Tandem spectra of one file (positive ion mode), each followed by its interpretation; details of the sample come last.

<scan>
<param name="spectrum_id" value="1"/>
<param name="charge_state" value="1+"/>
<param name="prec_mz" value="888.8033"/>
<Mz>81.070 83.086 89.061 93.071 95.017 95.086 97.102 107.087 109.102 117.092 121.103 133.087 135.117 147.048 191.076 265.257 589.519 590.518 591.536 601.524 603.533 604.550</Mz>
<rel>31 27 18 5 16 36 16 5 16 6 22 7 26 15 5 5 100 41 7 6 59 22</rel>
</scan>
Ion formula C56H106NO6+; adduct and structure open. Likely class: Glycerolipids. (p = 0.98). Eluted at 384 s.
Peak formulas, by exact mass: 81.070: C6H9+; 83.086: C6H11+; 93.071: C7H9+; 95.086: C7H11+; 97.102: C7H13+; 107.087: C8H11+; 109.102: C8H13+; 117.092: C6H13O2+; 121.103: C9H13+; 135.117: C10H15+; 589.519: C38H69O4+; 590.518: C37H68NO4+; 591.536: C38H71O4+; 601.524: C39H69O4+

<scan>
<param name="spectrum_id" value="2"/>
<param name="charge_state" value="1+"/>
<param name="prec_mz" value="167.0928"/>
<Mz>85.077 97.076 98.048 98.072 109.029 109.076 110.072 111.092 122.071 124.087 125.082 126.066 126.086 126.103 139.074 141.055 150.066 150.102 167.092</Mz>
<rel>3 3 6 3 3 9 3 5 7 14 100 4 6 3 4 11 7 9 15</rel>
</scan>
Ion formula C7H11N4O+; adduct and structure open. Likely class: Organonitrogen compounds. (p = 0.98). Eluted at 375 s.
Peak formulas, by exact mass: 109.076: C6H9N2+; 111.092: C6H11N2+; 122.071: C6H8N3+; 124.087: C6H10N3+; 125.082: C5H9N4+; 150.066: C7H8N3O+; 167.092: C7H11N4O+ precursor

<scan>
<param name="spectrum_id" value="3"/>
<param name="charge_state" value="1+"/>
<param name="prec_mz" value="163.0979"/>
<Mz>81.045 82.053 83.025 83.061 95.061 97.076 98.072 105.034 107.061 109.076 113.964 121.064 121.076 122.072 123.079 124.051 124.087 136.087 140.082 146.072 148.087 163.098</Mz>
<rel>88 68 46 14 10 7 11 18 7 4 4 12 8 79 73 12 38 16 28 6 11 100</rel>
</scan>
Ion formula C8H11N4+; adduct and structure open. (p = 1.00). Eluted at 374 s.
Peak formulas, by exact mass: 81.045: C4H5N2+; 83.061: C4H7N2+; 95.061: C5H7N2+; 97.076: C5H9N2+; 98.072: C4H8N3+; 107.061: C6H7N2+; 109.076: C6H9N2+; 121.064: C6H7N3+•; 121.076: C7H9N2+; 122.072: C6H8N3+; 123.079: C6H9N3+•; 124.087: C6H10N3+; 136.087: C7H10N3+; 146.072: C8H8N3+; 163.098: C8H11N4+ precursor

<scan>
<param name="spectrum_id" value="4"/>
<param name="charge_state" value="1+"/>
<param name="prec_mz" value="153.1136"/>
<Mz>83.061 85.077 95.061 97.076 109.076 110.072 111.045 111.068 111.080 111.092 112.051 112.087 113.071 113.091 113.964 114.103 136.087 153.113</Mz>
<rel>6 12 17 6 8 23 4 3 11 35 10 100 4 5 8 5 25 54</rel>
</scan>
Ion formula C7H13N4+; adduct and structure open. (p = 1.00). Eluted at 367 s.
Peak formulas, by exact mass: 83.061: C4H7N2+; 85.077: C4H9N2+; 95.061: C5H7N2+; 97.076: C5H9N2+; 109.076: C6H9N2+; 110.072: C5H8N3+; 111.092: C6H11N2+; 112.087: C5H10N3+; 114.103: C5H12N3+; 136.087: C7H10N3+; 153.113: C7H13N4+ precursor

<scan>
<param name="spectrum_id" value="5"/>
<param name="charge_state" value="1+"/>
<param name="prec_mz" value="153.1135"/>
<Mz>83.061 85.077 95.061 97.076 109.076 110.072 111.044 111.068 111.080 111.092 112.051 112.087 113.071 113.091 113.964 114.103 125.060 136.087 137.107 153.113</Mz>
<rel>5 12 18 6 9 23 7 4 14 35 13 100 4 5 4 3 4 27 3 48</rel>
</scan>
Ion formula C7H13N4+; adduct and structure open. (p = 1.00). Eluted at 384 s.
Peak formulas, by exact mass: 83.061: C4H7N2+; 85.077: C4H9N2+; 95.061: C5H7N2+; 97.076: C5H9N2+; 109.076: C6H9N2+; 110.072: C5H8N3+; 111.092: C6H11N2+; 112.087: C5H10N3+; 136.087: C7H10N3+; 153.113: C7H13N4+ precursor

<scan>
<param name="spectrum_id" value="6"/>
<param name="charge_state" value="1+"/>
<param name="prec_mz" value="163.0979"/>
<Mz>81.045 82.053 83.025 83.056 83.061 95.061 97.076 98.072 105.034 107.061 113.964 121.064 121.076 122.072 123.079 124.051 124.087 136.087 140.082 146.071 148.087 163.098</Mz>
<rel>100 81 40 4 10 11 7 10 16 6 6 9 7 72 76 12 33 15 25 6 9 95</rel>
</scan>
Ion formula C8H11N4+; adduct and structure open. (p = 1.00). Eluted at 368 s.
Peak formulas, by exact mass: 81.045: C4H5N2+; 83.061: C4H7N2+; 95.061: C5H7N2+; 97.076: C5H9N2+; 98.072: C4H8N3+; 107.061: C6H7N2+; 121.076: C7H9N2+; 122.072: C6H8N3+; 123.079: C6H9N3+•; 124.087: C6H10N3+; 136.087: C7H10N3+; 146.071: C8H8N3+; 163.098: C8H11N4+ precursor

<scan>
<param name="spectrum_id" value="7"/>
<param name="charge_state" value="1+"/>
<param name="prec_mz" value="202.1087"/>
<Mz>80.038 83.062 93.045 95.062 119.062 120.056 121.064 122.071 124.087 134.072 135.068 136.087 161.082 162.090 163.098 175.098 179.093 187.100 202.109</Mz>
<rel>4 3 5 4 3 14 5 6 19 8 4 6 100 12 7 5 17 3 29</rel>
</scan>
Ion formula C10H12N5+; adduct and structure open. (p = 0.99). Eluted at 384 s.
Peak formulas, by exact mass: 93.045: C5H5N2+; 95.062: C5H7N2+; 120.056: C6H6N3+; 122.071: C6H8N3+; 124.087: C6H10N3+; 134.072: C7H8N3+; 135.068: C6H7N4+; 136.087: C7H10N3+; 161.082: C8H9N4+; 162.090: C8H10N4+•; 163.098: C8H11N4+; 175.098: C9H11N4+; 202.109: C10H12N5+ precursor

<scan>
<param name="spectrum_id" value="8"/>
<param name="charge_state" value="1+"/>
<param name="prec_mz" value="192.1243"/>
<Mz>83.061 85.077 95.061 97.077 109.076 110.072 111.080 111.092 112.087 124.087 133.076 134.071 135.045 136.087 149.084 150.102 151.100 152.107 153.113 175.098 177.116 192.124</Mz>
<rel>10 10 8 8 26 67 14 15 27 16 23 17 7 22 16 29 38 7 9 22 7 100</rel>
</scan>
Ion formula C9H14N5+; adduct and structure open. (p = 0.96). Eluted at 376 s.
Peak formulas, by exact mass: 83.061: C4H7N2+; 85.077: C4H9N2+; 95.061: C5H7N2+; 97.077: C5H9N2+; 109.076: C6H9N2+; 110.072: C5H8N3+; 111.092: C6H11N2+; 112.087: C5H10N3+; 124.087: C6H10N3+; 133.076: C8H9N2+; 134.071: C7H8N3+; 136.087: C7H10N3+; 150.102: C8H12N3+; 152.107: C7H12N4+•; 153.113: C7H13N4+; 175.098: C9H11N4+; 192.124: C9H14N5+ precursor

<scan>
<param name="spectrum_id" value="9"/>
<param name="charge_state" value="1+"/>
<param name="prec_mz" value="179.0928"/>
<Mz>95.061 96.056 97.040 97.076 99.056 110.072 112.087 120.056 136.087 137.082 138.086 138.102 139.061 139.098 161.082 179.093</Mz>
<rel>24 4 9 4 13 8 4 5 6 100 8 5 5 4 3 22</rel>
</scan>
Ion formula C8H11N4O+; adduct and structure open. (p = 0.96). Eluted at 386 s.
Peak formulas, by exact mass: 95.061: C5H7N2+; 97.040: C4H5N2O+; 99.056: C4H7N2O+; 110.072: C5H8N3+; 120.056: C6H6N3+; 136.087: C7H10N3+; 137.082: C6H9N4+; 139.061: C5H7N4O+; 179.093: C8H11N4O+ precursor

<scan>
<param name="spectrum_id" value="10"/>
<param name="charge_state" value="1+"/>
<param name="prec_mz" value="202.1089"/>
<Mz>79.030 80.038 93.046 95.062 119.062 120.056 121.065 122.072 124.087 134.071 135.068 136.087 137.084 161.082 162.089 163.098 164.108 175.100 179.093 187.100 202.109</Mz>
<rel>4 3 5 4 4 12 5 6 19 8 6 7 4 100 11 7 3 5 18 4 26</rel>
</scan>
Ion formula C10H12N5+; adduct and structure open. (p = 0.99). Eluted at 366 s.
Peak formulas, by exact mass: 79.030: C4H3N2+; 93.046: C5H5N2+; 119.062: C7H7N2+; 120.056: C6H6N3+; 122.072: C6H8N3+; 124.087: C6H10N3+; 134.071: C7H8N3+; 135.068: C6H7N4+; 136.087: C7H10N3+; 161.082: C8H9N4+; 163.098: C8H11N4+; 202.109: C10H12N5+ precursor

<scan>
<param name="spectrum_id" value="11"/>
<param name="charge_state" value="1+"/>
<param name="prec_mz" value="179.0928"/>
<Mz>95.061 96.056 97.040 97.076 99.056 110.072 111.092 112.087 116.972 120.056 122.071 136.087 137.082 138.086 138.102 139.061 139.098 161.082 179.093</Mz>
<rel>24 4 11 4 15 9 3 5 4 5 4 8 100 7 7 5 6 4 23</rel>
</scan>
Ion formula C8H11N4O+; adduct and structure open. (p = 0.96). Eluted at 380 s.
Peak formulas, by exact mass: 95.061: C5H7N2+; 96.056: C4H6N3+; 97.040: C4H5N2O+; 99.056: C4H7N2O+; 110.072: C5H8N3+; 112.087: C5H10N3+; 120.056: C6H6N3+; 136.087: C7H10N3+; 137.082: C6H9N4+; 139.061: C5H7N4O+; 179.093: C8H11N4O+ precursor

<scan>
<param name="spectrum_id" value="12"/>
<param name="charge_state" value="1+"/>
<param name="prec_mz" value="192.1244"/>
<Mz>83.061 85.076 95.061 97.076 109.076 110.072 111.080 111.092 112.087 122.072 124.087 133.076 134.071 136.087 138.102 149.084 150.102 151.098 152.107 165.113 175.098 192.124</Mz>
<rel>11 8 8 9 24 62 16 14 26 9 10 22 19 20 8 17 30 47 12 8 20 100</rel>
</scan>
Ion formula C9H14N5+; adduct and structure open. (p = 0.96). Eluted at 388 s.
Peak formulas, by exact mass: 83.061: C4H7N2+; 85.076: C4H9N2+; 95.061: C5H7N2+; 97.076: C5H9N2+; 109.076: C6H9N2+; 110.072: C5H8N3+; 111.092: C6H11N2+; 112.087: C5H10N3+; 122.072: C6H8N3+; 124.087: C6H10N3+; 133.076: C8H9N2+; 134.071: C7H8N3+; 136.087: C7H10N3+; 138.102: C7H12N3+; 150.102: C8H12N3+; 151.098: C7H11N4+; 152.107: C7H12N4+•; 165.113: C8H13N4+; 175.098: C9H11N4+; 192.124: C9H14N5+ precursor

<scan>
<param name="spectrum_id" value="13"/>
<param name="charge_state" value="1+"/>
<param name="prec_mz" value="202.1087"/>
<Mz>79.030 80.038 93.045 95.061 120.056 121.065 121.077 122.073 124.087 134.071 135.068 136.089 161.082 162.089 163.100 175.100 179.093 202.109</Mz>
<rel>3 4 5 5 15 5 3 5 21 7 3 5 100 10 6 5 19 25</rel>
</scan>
Ion formula C10H12N5+; adduct and structure open. (p = 0.99). Eluted at 378 s.
Peak formulas, by exact mass: 93.045: C5H5N2+; 95.061: C5H7N2+; 120.056: C6H6N3+; 122.073: C6H8N3+; 124.087: C6H10N3+; 134.071: C7H8N3+; 136.089: C7H10N3+; 161.082: C8H9N4+; 163.100: C8H11N4+; 202.109: C10H12N5+ precursor

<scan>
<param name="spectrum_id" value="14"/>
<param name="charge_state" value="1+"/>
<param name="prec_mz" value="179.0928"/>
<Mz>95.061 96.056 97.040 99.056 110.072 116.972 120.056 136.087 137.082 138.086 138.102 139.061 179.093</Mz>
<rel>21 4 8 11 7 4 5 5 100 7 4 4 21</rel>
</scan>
Ion formula C8H11N4O+; adduct and structure open. (p = 0.96). Eluted at 374 s.
Peak formulas, by exact mass: 95.061: C5H7N2+; 96.056: C4H6N3+; 97.040: C4H5N2O+; 99.056: C4H7N2O+; 110.072: C5H8N3+; 120.056: C6H6N3+; 136.087: C7H10N3+; 137.082: C6H9N4+; 179.093: C8H11N4O+ precursor

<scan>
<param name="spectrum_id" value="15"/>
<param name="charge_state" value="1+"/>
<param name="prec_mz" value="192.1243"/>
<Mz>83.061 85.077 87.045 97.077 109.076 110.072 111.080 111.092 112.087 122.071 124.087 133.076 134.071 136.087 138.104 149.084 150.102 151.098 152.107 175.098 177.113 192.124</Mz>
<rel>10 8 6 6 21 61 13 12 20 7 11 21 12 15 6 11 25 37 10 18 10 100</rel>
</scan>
Ion formula C9H14N5+; adduct and structure open. (p = 0.96). Eluted at 382 s.
Peak formulas, by exact mass: 83.061: C4H7N2+; 85.077: C4H9N2+; 97.077: C5H9N2+; 109.076: C6H9N2+; 110.072: C5H8N3+; 111.092: C6H11N2+; 112.087: C5H10N3+; 122.071: C6H8N3+; 124.087: C6H10N3+; 133.076: C8H9N2+; 134.071: C7H8N3+; 136.087: C7H10N3+; 150.102: C8H12N3+; 151.098: C7H11N4+; 152.107: C7H12N4+•; 175.098: C9H11N4+; 192.124: C9H14N5+ precursor

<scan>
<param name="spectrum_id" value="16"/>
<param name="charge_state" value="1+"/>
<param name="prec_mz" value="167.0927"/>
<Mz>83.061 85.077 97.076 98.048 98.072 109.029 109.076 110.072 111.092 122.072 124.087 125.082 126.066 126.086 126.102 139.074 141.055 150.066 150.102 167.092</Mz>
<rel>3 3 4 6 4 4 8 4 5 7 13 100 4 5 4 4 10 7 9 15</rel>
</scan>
Ion formula C7H11N4O+; adduct and structure open. Likely class: Organonitrogen compounds. (p = 0.98). Eluted at 369 s.
Peak formulas, by exact mass: 109.076: C6H9N2+; 111.092: C6H11N2+; 122.072: C6H8N3+; 124.087: C6H10N3+; 125.082: C5H9N4+; 126.066: C5H8N3O+; 150.066: C7H8N3O+; 167.092: C7H11N4O+ precursor

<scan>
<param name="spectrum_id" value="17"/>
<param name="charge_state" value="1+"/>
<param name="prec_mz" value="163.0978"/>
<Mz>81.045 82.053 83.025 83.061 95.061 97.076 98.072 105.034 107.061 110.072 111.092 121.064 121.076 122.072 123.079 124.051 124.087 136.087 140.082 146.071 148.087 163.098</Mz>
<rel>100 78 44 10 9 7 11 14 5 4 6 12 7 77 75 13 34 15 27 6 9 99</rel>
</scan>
Ion formula C8H11N4+; adduct and structure open. (p = 1.00). Eluted at 386 s.
Peak formulas, by exact mass: 81.045: C4H5N2+; 83.061: C4H7N2+; 95.061: C5H7N2+; 97.076: C5H9N2+; 98.072: C4H8N3+; 107.061: C6H7N2+; 121.064: C6H7N3+•; 121.076: C7H9N2+; 122.072: C6H8N3+; 123.079: C6H9N3+•; 124.087: C6H10N3+; 136.087: C7H10N3+; 146.071: C8H8N3+; 163.098: C8H11N4+ precursor

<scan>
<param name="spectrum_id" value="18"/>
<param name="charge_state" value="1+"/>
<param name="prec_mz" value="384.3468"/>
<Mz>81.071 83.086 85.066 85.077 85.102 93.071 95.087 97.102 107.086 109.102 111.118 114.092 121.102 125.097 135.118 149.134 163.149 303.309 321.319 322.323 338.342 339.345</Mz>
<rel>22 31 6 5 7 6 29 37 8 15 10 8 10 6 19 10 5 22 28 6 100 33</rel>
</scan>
Ion C23H46NO3+, likely [M+H]+ of C23H45NO3; structure open. (p = 0.97). Eluted at 380 s.
Peak formulas, by exact mass: 81.071: C6H9+; 83.086: C6H11+; 85.066: C5H9O+; 85.102: C6H13+; 95.087: C7H11+; 97.102: C7H13+; 107.086: C8H11+; 109.102: C8H13+; 111.118: C8H15+; 114.092: C6H12NO+; 121.102: C9H13+; 125.097: C8H13O+; 135.118: C10H15+; 149.134: C11H17+; 163.149: C12H19+; 338.342: C22H44NO+
Candidates for C23H45NO3 [M+H]+, with the chance of each: 23-amino-23-oxotricosanoic acid, NC(=O)CCCCCCCCCCCCCCCCCCCCCC(=O)O: 0.09; 2-amino-8-oxotricosanoic acid, CCCCCCCCCCCCCCCC(=O)CCCCCC(N)C(=O)O: 0.05; not listed: 0.86

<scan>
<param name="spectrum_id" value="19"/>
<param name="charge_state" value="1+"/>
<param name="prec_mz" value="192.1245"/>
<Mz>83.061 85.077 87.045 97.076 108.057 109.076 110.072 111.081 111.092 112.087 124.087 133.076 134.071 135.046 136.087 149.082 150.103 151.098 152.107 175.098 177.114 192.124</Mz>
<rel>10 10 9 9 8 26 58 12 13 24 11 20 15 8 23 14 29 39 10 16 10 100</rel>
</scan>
Ion formula C9H14N5+; adduct and structure open. (p = 0.96). Eluted at 370 s.
Peak formulas, by exact mass: 83.061: C4H7N2+; 85.077: C4H9N2+; 97.076: C5H9N2+; 108.057: C5H6N3+; 109.076: C6H9N2+; 110.072: C5H8N3+; 111.092: C6H11N2+; 112.087: C5H10N3+; 124.087: C6H10N3+; 133.076: C8H9N2+; 134.071: C7H8N3+; 136.087: C7H10N3+; 149.082: C7H9N4+; 150.103: C8H12N3+; 151.098: C7H11N4+; 152.107: C7H12N4+•; 175.098: C9H11N4+; 192.124: C9H14N5+ precursor

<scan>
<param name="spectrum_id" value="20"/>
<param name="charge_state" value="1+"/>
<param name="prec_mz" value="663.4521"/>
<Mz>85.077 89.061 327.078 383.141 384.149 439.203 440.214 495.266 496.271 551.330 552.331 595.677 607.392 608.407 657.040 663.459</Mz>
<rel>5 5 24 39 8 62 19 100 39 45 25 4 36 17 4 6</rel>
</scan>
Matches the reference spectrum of Tris(2,4-di-tert-butylphenyl)phosphate. Formula C42H63O4P, ion [M+H]+, structure CC(C)(C)c1ccc(OP(=O)(Oc2ccc(C(C)(C)C)cc2C(C)(C)C)Oc2ccc(C(C)(C)C)cc2C(C)(C)C)c(C(C)(C)C)c1. (Organic acids and derivatives / Organic phosphoric acids and derivatives). Eluted at 371 s.
Peak formulas, by exact mass: 327.078: C18H16O4P+; 383.141: C22H24O4P+; 439.203: C26H32O4P+; 551.330: C34H48O4P+; 607.392: C38H56O4P+; 663.459: C42H64O4P+ precursor

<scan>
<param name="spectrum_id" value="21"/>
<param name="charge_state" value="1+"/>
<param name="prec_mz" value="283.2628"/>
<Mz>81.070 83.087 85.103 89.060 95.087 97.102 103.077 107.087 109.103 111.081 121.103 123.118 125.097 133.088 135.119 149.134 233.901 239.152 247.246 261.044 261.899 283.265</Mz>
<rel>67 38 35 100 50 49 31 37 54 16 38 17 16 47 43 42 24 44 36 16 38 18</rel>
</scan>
Ion formula C18H35O2+; adduct and structure open. (p = 1.00). Eluted at 365 s.
Peak formulas, by exact mass: 81.070: C6H9+; 83.087: C6H11+; 85.103: C6H13+; 95.087: C7H11+; 97.102: C7H13+; 103.077: C5H11O2+; 107.087: C8H11+; 109.103: C8H13+; 111.081: C7H11O+; 121.103: C9H13+; 123.118: C9H15+; 125.097: C8H13O+; 149.134: C11H17+; 283.265: C18H35O2+ precursor

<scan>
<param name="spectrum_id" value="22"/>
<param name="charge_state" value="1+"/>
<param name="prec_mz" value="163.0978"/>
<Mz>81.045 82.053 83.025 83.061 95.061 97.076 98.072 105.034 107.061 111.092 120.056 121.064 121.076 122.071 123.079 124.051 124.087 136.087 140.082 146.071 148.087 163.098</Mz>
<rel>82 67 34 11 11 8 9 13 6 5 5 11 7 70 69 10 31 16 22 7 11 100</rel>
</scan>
Ion formula C8H11N4+; adduct and structure open. (p = 1.00). Eluted at 380 s.
Peak formulas, by exact mass: 81.045: C4H5N2+; 83.061: C4H7N2+; 95.061: C5H7N2+; 97.076: C5H9N2+; 98.072: C4H8N3+; 107.061: C6H7N2+; 120.056: C6H6N3+; 121.064: C6H7N3+•; 121.076: C7H9N2+; 122.071: C6H8N3+; 123.079: C6H9N3+•; 124.087: C6H10N3+; 136.087: C7H10N3+; 146.071: C8H8N3+; 163.098: C8H11N4+ precursor

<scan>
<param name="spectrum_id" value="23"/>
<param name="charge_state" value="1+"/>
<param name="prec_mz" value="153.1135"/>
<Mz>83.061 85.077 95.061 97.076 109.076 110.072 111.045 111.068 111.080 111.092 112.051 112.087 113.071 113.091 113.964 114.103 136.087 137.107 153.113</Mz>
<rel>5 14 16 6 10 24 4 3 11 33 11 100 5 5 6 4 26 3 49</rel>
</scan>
Ion formula C7H13N4+; adduct and structure open. (p = 1.00). Eluted at 372 s.
Peak formulas, by exact mass: 83.061: C4H7N2+; 85.077: C4H9N2+; 95.061: C5H7N2+; 97.076: C5H9N2+; 109.076: C6H9N2+; 110.072: C5H8N3+; 111.092: C6H11N2+; 112.087: C5H10N3+; 114.103: C5H12N3+; 136.087: C7H10N3+; 153.113: C7H13N4+ precursor

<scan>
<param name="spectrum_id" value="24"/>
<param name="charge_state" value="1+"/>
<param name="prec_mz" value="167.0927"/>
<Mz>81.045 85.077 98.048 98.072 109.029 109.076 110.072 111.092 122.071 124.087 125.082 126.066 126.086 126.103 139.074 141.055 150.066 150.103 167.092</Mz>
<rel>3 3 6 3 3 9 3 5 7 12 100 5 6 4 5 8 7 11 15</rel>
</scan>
Ion formula C7H11N4O+; adduct and structure open. Likely class: Organonitrogen compounds. (p = 0.98). Eluted at 387 s.
Peak formulas, by exact mass: 109.076: C6H9N2+; 111.092: C6H11N2+; 122.071: C6H8N3+; 124.087: C6H10N3+; 125.082: C5H9N4+; 126.066: C5H8N3O+; 150.066: C7H8N3O+; 167.092: C7H11N4O+ precursor

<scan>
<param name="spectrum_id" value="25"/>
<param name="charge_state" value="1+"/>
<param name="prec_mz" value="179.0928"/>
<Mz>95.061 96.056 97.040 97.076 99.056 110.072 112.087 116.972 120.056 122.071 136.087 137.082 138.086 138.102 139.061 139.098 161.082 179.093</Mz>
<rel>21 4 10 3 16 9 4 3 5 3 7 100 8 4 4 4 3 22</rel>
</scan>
Ion formula C8H11N4O+; adduct and structure open. (p = 0.96). Eluted at 368 s.
Peak formulas, by exact mass: 95.061: C5H7N2+; 96.056: C4H6N3+; 97.040: C4H5N2O+; 99.056: C4H7N2O+; 110.072: C5H8N3+; 120.056: C6H6N3+; 136.087: C7H10N3+; 137.082: C6H9N4+; 139.061: C5H7N4O+; 179.093: C8H11N4O+ precursor

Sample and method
Source given for the study: environmental samples
Mass spectrometer: Q-Exactive
Preparation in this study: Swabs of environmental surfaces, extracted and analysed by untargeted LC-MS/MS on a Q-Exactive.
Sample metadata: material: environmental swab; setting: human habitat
Study: MS Human Habitat Group 2
MassIVE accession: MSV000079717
